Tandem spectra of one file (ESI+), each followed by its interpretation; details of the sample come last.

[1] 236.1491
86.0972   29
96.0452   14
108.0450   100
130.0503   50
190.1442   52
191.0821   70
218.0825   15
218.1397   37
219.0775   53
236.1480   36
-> C10H22NO5+; most likely C10H21NO5 as [M+H]+. No structure assigned. RT 3.5 min.
Ranked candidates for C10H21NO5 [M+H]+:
CC(C)CC(NCC(O)C(O)CO)C(=O)O (0.07)
2-(butylamino)-3,4,5,6-tetrahydroxyhexanal, CCCCNC(C=O)C(O)C(O)C(O)CO (0.03)
not listed (0.90)
Annotated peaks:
236.1480 precursor
218.1397 C10H20NO4+ loss of H2O
190.1442 C9H20NO3+ loss of CH2O2
108.0450 C6H6NO+
96.0452 C5H6NO+
86.0972 C5H12N+

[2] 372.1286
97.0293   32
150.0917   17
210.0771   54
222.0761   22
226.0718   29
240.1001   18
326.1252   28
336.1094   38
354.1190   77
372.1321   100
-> C16H22NO9+; most likely C16H21NO9 as [M+H]+. No structure assigned. RT 3.5 min.
Annotated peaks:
372.1321 precursor
354.1190 C16H20NO8+ loss of H2O
336.1094 C16H18NO7+ loss of 2 H2O
326.1252 C15H20NO7+ loss of CH2O2
240.1001 C12H16O5+•
226.0718 C10H12NO5+
222.0761 C11H12NO4+
210.0771 C10H12NO4+
150.0917 C9H12NO+
97.0293 C5H5O2+

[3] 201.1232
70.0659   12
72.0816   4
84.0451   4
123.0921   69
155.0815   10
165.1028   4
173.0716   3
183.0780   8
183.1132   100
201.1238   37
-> Ion formula C9H17N2O3+; adduct and structure open. RT 3.5 min.
Annotated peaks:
201.1238 precursor
183.1132 C9H15N2O2+ loss of H2O
155.0815 C7H11N2O2+ loss of C2H6O
123.0921 C7H11N2+ loss of C2H6O3
84.0451 C4H6NO+
70.0659 C4H8N+

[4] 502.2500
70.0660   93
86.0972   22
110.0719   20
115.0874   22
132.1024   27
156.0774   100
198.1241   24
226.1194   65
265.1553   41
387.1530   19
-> C21H36N5O9+; most likely C21H35N5O9 as [M+H]+. No structure assigned. RT 3.5 min.
Annotated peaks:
387.1530 C15H23N4O8+
265.1553 C14H21N2O3+
226.1194 C10H16N3O3+
198.1241 C9H16N3O2+
156.0774 C6H10N3O2+
132.1024 C6H14NO2+
115.0874 C5H11N2O+
110.0719 C5H8N3+
86.0972 C5H12N+
70.0660 C4H8N+

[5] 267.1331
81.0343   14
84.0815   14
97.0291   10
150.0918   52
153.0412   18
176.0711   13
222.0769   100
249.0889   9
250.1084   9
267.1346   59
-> Ion formula C13H19N2O4+; adduct and structure open. RT 3.5 min.
Annotated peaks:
267.1346 precursor
250.1084 C13H16NO4+ loss of NH3
222.0769 C11H12NO4+ loss of C2H7N
176.0711 C10H10NO2+ loss of C3H9NO2
150.0918 C9H12NO+
97.0291 C5H5O2+
84.0815 C5H10N+
81.0343 C5H5O+

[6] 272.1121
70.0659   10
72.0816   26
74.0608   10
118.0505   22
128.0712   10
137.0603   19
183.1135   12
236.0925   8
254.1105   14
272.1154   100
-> C12H18NO6+; most likely C12H17NO6 as [M+H]+. No structure assigned. RT 3.5 min.
Annotated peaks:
272.1154 precursor
236.0925 C12H14NO4+ loss of 2 H2O
137.0603 C8H9O2+
128.0712 C6H10NO2+
118.0505 C4H8NO3+
74.0608 C3H8NO+
72.0816 C4H10N+
70.0659 C4H8N+

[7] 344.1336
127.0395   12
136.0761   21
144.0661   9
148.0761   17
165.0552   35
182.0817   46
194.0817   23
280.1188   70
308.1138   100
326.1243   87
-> Ion formula C15H22NO8+; adduct and structure open. Class: Carboxylic acids and derivatives. RT 3.5 min.
Annotated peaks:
326.1243 C15H20NO7+ loss of H2O
308.1138 C15H18NO6+ loss of 2 H2O
280.1188 C14H18NO5+ loss of CH2O2 + H2O
194.0817 C10H12NO3+
182.0817 C9H12NO3+
165.0552 C9H9O3+
148.0761 C9H10NO+
144.0661 C6H10NO3+
136.0761 C8H10NO+
127.0395 C6H7O3+

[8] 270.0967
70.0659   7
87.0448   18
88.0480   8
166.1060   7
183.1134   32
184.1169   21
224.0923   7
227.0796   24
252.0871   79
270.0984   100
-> C12H16NO6+; most likely C12H15NO6 as [M+H]+. No structure assigned. Class: Carboxylic acids and derivatives. RT 3.5 min.
Annotated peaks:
270.0984 precursor
252.0871 C12H14NO5+ loss of H2O
227.0796 C10H13NO5+•
224.0923 C11H14NO4+ loss of CH2O2
87.0448 C4H7O2+
70.0659 C4H8N+

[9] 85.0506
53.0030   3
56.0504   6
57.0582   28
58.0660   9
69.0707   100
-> Unassigned. RT 3.5 min.

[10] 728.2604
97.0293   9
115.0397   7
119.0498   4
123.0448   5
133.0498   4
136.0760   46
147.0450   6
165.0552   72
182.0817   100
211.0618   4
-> Precursor ion composition C29H46NO20+; no structure assigned. RT 3.6 min.
Annotated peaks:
182.0817 C9H12NO3+
165.0552 C9H9O3+
147.0450 C9H7O2+
133.0498 C5H9O4+
123.0448 C7H7O2+
115.0397 C5H7O3+
97.0293 C5H5O2+

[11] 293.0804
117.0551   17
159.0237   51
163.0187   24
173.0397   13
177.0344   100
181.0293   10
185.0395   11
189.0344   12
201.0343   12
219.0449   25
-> Best ion formula, uncertain: C18H13O4+. RT 3.6 min.

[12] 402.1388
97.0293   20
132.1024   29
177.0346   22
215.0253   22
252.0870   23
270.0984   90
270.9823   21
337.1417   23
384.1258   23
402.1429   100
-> Ion formula C17H24NO10+; adduct and structure open. This ion alone may not settle the call. RT 3.6 min.
Annotated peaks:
402.1429 precursor
270.0984 C12H16NO6+
252.0870 C12H14NO5+
132.1024 C6H14NO2+
97.0293 C5H5O2+

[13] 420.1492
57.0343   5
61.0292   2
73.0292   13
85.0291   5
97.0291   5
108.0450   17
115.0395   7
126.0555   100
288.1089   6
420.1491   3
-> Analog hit: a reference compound | Cc1occc(=O)c1OC1OC(COC2OCC(O)(CO)C2O)C(O)C(O)C1O | [M+H]+ | delta -0.9840 | +HN -O. Likely C17H25NO11, observed as [M+H]+. Probably O replaced by NH (such as acid to amide); the site is not known. Treat the relationship as a lead only. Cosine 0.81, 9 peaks. RT 3.6 min.
Annotated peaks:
420.1491 precursor
288.1089 C12H18NO7+
126.0555 C6H8NO2+
115.0395 C5H7O3+
108.0450 C6H6NO+
97.0291 C5H5O2+
85.0291 C4H5O2+
57.0343 C3H5O+

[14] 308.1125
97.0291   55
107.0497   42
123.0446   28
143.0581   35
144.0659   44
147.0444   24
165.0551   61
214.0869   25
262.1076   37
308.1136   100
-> Ion formula C15H18NO6+; adduct and structure open. Class: Carboxylic acids and derivatives. RT 3.6 min.
Annotated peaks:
308.1136 precursor
214.0869 C13H12NO2+ loss of C2H6O4
165.0551 C9H9O3+
147.0444 C9H7O2+
144.0659 C6H10NO3+
123.0446 C7H7O2+
107.0497 C7H7O+
97.0291 C5H5O2+

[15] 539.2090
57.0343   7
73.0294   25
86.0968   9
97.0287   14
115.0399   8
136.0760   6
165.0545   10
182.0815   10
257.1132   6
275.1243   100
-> Ion formula C21H35N2O14+; adduct and structure open. Class: Carboxylic acids and derivatives. RT 3.6 min.
Annotated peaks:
275.1243 C11H19N2O6+
182.0815 C9H12NO3+
165.0545 C9H9O3+
136.0760 C8H10NO+
115.0399 C5H7O3+
97.0287 C5H5O2+
86.0968 C5H12N+
73.0294 C3H5O2+
57.0343 C3H5O+

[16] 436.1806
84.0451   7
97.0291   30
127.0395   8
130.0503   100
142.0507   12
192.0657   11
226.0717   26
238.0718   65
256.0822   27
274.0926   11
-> The ion is best explained as C18H30NO11+. RT 3.6 min.
Annotated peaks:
274.0926 C11H16NO7+
256.0822 C11H14NO6+
238.0718 C11H12NO5+
226.0717 C10H12NO5+
192.0657 C10H10NO3+
127.0395 C6H7O3+
97.0291 C5H5O2+

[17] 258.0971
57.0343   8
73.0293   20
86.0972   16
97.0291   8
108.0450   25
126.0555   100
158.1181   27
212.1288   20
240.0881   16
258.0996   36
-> Ion formula C11H16NO6+; adduct and structure open. RT 3.6 min.
Annotated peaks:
258.0996 precursor
240.0881 C11H14NO5+ loss of H2O
158.1181 C8H16NO2+ loss of C3O4
126.0555 C6H8NO2+
108.0450 C6H6NO+
97.0291 C5H5O2+
86.0972 C5H12N+
73.0293 C3H5O2+
57.0343 C3H5O+

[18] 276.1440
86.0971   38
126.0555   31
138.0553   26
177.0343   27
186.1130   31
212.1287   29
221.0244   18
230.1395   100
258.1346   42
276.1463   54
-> Ion formula C12H22NO6+; adduct and structure open. Class: Carboxylic acids and derivatives. RT 3.6 min.
Annotated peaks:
276.1463 precursor
258.1346 C12H20NO5+ loss of H2O
230.1395 C11H20NO4+ loss of CH2O2
212.1287 C11H18NO3+ loss of CH2O2 + H2O
186.1130 C9H16NO3+ loss of C3H6O3
138.0553 C7H8NO2+
126.0555 C6H8NO2+
86.0971 C5H12N+

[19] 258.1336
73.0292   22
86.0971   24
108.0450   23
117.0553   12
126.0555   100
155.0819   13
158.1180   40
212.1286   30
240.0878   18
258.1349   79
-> Ion formula C12H20NO5+; adduct and structure open. Possibly an in-source product of scan 18. RT 3.6 min.
Annotated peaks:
258.1349 precursor
212.1286 C11H18NO3+ loss of CH2O2
158.1180 C8H16NO2+
126.0555 C6H8NO2+
117.0553 C5H9O3+
108.0450 C6H6NO+
86.0971 C5H12N+
73.0292 C3H5O2+

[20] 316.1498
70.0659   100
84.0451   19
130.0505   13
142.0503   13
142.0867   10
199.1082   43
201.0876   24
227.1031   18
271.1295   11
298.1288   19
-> C13H22N3O6+; most likely C13H21N3O6 as [M+H]+. No structure assigned. RT 3.6 min.
Annotated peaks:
271.1295 C12H19N2O5+ loss of CH3NO
227.1031 C10H15N2O4+ loss of C3H7NO2
201.0876 C8H13N2O4+
199.1082 C9H15N2O3+
142.0867 C7H12NO2+
142.0503 C6H8NO3+
130.0505 C5H8NO3+
84.0451 C4H6NO+
70.0659 C4H8N+

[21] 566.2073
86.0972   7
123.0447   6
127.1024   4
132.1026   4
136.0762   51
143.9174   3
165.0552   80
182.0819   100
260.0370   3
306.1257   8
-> Precursor ion composition C23H36NO15+; no structure assigned. RT 3.6 min.
Annotated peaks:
182.0819 C9H12NO3+
165.0552 C9H9O3+
123.0447 C7H7O2+

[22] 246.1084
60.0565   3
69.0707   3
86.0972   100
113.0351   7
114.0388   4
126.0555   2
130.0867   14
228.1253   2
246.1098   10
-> Ion formula C9H16N3O5+; adduct and structure open. RT 3.6 min.
Annotated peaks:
246.1098 precursor
130.0867 C6H12NO2+
113.0351 C4H5N2O2+
86.0972 C5H12N+

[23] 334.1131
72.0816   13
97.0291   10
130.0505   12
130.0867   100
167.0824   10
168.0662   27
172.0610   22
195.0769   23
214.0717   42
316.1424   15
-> Level 4: C13H20NO9+. RT 3.6 min.
Annotated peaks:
214.0717 C9H12NO5+
172.0610 C7H10NO4+
168.0662 C8H10NO3+
130.0867 C6H12NO2+
130.0505 C5H8NO3+
97.0291 C5H5O2+
72.0816 C4H10N+

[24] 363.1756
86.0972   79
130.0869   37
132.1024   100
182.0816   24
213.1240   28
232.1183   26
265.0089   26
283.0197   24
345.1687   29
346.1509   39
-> Best ion formula, uncertain: C15H27N2O8+. Class: Carboxylic acids and derivatives. RT 3.6 min.
Annotated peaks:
346.1509 C15H24NO8+ loss of NH3
232.1183 C10H18NO5+
213.1240 C10H17N2O3+
182.0816 C9H12NO3+
132.1024 C6H14NO2+
130.0869 C6H12NO2+
86.0972 C5H12N+

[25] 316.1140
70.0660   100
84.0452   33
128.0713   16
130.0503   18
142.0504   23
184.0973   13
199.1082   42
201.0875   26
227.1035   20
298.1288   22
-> Level 4: C12H17N3O7 | [M+H]+. RT 3.7 min.
Annotated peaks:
227.1035 C10H15N2O4+ loss of C2H3NO3
201.0875 C8H13N2O4+
199.1082 C9H15N2O3+
184.0973 C9H14NO3+
142.0504 C6H8NO3+
130.0503 C5H8NO3+
128.0713 C6H10NO2+
84.0452 C4H6NO+
70.0660 C4H8N+

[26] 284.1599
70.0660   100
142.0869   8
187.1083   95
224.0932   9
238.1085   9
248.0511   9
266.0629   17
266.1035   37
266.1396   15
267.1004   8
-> Ion formula C13H22N3O4+; adduct and structure open. This ion alone may not settle the call. RT 3.7 min.
Annotated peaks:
238.1085 C12H16NO4+ loss of CH6N2
224.0932 C11H14NO4+ loss of C2H8N2
187.1083 C8H15N2O3+ loss of C5H7NO
142.0869 C7H12NO2+
70.0660 C4H8N+

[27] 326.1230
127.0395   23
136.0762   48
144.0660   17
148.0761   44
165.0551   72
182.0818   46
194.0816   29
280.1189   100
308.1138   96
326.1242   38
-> Ion formula C15H20NO7+; adduct and structure open. Class: Carboxylic acids and derivatives. RT 3.7 min.
Annotated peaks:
326.1242 precursor
308.1138 C15H18NO6+ loss of H2O
280.1189 C14H18NO5+ loss of CH2O2
194.0816 C10H12NO3+
182.0818 C9H12NO3+
165.0551 C9H9O3+
148.0761 C9H10NO+
144.0660 C6H10NO3+
136.0762 C8H10NO+
127.0395 C6H7O3+

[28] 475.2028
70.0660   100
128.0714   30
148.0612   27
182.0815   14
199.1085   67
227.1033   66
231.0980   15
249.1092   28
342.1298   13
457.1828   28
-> C19H31N4O10+; most likely C19H30N4O10 as [M+H]+. No structure assigned. Class: Polypeptides. RT 3.7 min.
Annotated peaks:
249.1092 C9H17N2O6+
231.0980 C9H15N2O5+
227.1033 C10H15N2O4+
199.1085 C9H15N2O3+
182.0815 C9H12NO3+
148.0612 C5H10NO4+
128.0714 C6H10NO2+
70.0660 C4H8N+

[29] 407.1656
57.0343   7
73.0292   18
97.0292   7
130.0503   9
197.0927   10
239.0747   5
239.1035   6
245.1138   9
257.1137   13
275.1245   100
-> C16H27N2O10+; most likely C16H26N2O10 as [M+H]+. No structure assigned. RT 3.7 min.
Annotated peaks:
275.1245 C11H19N2O6+
257.1137 C11H17N2O5+
245.1138 C10H17N2O5+
239.1035 C11H15N2O4+
197.0927 C9H13N2O3+
130.0503 C5H8NO3+
97.0292 C5H5O2+
73.0292 C3H5O2+
57.0343 C3H5O+

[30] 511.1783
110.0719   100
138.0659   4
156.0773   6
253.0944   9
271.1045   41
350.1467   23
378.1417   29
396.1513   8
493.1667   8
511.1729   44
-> C20H27N6O10+; most likely C20H26N6O10 as [M+H]+. No structure assigned. Class: Polypeptides. RT 3.7 min.
Ranked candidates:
O=C(O)CCC(NC(=O)C1CCC(=O)N1)C(=O)NC(Cc1cnc[nH]1)C(=O)NC(CC(=O)O)C(=O)O as [M+H]+ (in silico) (0.08)
NC(CCC(=O)O)C(=O)NC(CCC(=O)O)C(=O)NC(Cc1cnc[nH]1)C(=O)NC(CC(=O)O)C(=O)O as [M+H-H2O]+ (in silico) (0.04)
not listed (0.88)
Annotated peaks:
253.0944 C10H13N4O4+
156.0773 C6H10N3O2+
110.0719 C5H8N3+

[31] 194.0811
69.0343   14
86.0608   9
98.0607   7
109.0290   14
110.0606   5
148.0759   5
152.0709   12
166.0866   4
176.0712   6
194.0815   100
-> Ion formula C10H12NO3+; adduct and structure open. RT 3.7 min.
Annotated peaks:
194.0815 precursor
176.0712 C10H10NO2+ loss of H2O
166.0866 C9H12NO2+ loss of CO
152.0709 C8H10NO2+ loss of C2H2O
148.0759 C9H10NO+ loss of CH2O2
110.0606 C6H8NO+ loss of C4H4O2
109.0290 C6H5O2+ loss of C4H7NO
98.0607 C5H8NO+ loss of C5H4O2
86.0608 C4H8NO+
69.0343 C4H5O+

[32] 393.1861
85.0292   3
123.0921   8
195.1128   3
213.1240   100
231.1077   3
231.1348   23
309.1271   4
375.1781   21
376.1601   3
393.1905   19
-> C16H29N2O9+; most likely C16H28N2O9 as [M+H]+. No structure assigned. RT 3.7 min.
Annotated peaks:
393.1905 precursor
375.1781 C16H27N2O8+ loss of H2O
231.1348 C10H19N2O4+
213.1240 C10H17N2O3+
123.0921 C7H11N2+

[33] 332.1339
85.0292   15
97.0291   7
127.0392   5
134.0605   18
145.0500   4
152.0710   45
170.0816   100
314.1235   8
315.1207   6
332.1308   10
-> Ion formula C14H22NO8+; adduct and structure open. RT 3.7 min.
Annotated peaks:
170.0816 C8H12NO3+
152.0710 C8H10NO2+
145.0500 C6H9O4+
134.0605 C8H8NO+
127.0392 C6H7O3+
97.0291 C5H5O2+
85.0292 C4H5O2+

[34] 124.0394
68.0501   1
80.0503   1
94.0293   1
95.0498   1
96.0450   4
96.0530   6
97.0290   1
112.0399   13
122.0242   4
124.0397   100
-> Ion formula C6H6NO2+; adduct and structure open. RT 3.7 min.
Annotated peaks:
124.0397 precursor
97.0290 C5H5O2+ loss of HCN
96.0450 C5H6NO+ loss of CO
94.0293 C5H4NO+ loss of CH2O
80.0503 C5H6N+ loss of CO2
68.0501 C4H6N+ loss of C2O2

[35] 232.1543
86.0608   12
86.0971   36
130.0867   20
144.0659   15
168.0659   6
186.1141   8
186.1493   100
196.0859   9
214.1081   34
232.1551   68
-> Ion formula C11H22NO4+; adduct and structure open. Class: Carboxylic acids and derivatives. RT 3.7 min.
Annotated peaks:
232.1551 precursor
186.1493 C10H20NO2+ loss of CH2O2
186.1141 C9H16NO3+ loss of C2H6O
144.0659 C6H10NO3+ loss of C5H12O
130.0867 C6H12NO2+
86.0971 C5H12N+
86.0608 C4H8NO+

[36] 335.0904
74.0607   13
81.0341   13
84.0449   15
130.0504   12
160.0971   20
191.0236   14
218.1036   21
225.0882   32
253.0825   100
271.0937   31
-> Level 4: C12H18N2O7S | [M+H]+. RT 3.7 min.
Annotated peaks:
271.0937 C11H15N2O6+ loss of CH4OS
253.0825 C11H13N2O5+ loss of CH6O2S
225.0882 C10H13N2O4+
218.1036 C9H16NO5+
160.0971 C7H14NO3+
130.0504 C5H8NO3+
84.0449 C4H6NO+
81.0341 C5H5O+
74.0607 C3H8NO+

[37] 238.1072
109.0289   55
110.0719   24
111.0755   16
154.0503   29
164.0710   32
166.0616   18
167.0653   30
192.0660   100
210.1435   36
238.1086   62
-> Ion formula C12H16NO4+; adduct and structure open. RT 3.8 min.
Annotated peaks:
238.1086 precursor
192.0660 C10H10NO3+ loss of C2H6O
164.0710 C9H10NO2+ loss of C3H6O2
154.0503 C7H8NO3+ loss of C5H8O
109.0289 C6H5O2+

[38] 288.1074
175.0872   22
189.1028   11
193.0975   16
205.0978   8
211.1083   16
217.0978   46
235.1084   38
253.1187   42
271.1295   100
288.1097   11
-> No annotation. RT 3.8 min.

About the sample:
Source given for the study: cereal vinegar sediment (food)
Instrument: Q Exactive HF-X
Extract: 80% methanol
Method: positive mode, HSS T3, Q Exactive HF-X
Material: cereal vinegar sediment
Dataset: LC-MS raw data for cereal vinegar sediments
